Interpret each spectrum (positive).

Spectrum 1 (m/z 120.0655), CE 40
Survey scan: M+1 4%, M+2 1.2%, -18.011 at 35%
strong (>30%): 56.0497 [C3H6N+] 74.0601 [C3H8NO+]
medium (5-30%): 84.0444 [C4H6NO+] 102.0550 [C4H8NO2+]
weak (<5%): 57.0338 [C3H5O+] 120.0657 [C4H10NO3+ precursor]
ID: Ion C4H10NO3+, likely [M+H]+ of C4H9NO3; structure open. Class: Carboxylic acids and derivatives. Observed at 0.7 min.
Chance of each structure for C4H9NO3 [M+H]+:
threonine, CC(O)C(N)C(=O)O 16%
something else 84%

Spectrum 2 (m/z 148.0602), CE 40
strong (>30%): 84.0444 [C4H6NO+]
medium (5-30%): 85.0478 102.0550 [C4H8NO2+] 130.0500 [C5H8NO3+]
weak (<5%): 56.0497 [C3H6N+] 85.0285 [C4H5O2+] 131.0535
ID: C5H9NO4, seen as [M+H]+. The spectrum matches glutamic acid, NC(CCC(=O)O)C(=O)O (MSI level 2). Observed at 0.7 min.

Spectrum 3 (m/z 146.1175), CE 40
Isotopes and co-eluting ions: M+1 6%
strong (>30%): 60.0810 [C3H10N+] 84.0444 [C4H6NO+] 87.0441 [C4H7O2+] 146.1176 [C7H16NO2+ precursor]
medium (5-30%): 128.0706 130.0499
weak (<5%): 110.0600
ID: Composition C7H16NO2+; not identified further. Observed at 0.7 min.

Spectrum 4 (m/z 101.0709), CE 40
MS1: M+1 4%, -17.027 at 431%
strong (>30%): 56.0497 [C3H6N+] 84.0444 [C4H6NO+]
medium (5-30%): 98.9842
ID: Composition C4H9N2O+; not identified further. Observed at 0.7 min.

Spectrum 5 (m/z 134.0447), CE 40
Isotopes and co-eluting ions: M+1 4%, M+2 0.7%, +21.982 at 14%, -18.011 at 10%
strong (>30%): 74.0237 [C2H4NO2+] 88.0393 [C3H6NO2+]
weak (<5%): 70.0288 116.0342 [C4H6NO3+]
ID: Aspartic acid, NC(CC(=O)O)C(=O)O; C4H7NO4, [M+H]+. No standard was run. Class: Carboxylic acids and derivatives. Observed at 0.6 min.
Chance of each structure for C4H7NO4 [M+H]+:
Aspartic acid, NC(CC(=O)O)C(=O)O 97%
something else 3%

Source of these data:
Sample origin: Homo sapiens
Instrument: Thermo Q Exactive HF-X Orbitrap
Method: reversed phase C18, positive mode
Material: monocytes (cultured cells)
Treatment: beta-glucan
Sample: chromatography: Reversed phase; ACQUITY UPLC BEH C18 (100 x 2.1mm,1.7um); sample source: Cultured cells
Study: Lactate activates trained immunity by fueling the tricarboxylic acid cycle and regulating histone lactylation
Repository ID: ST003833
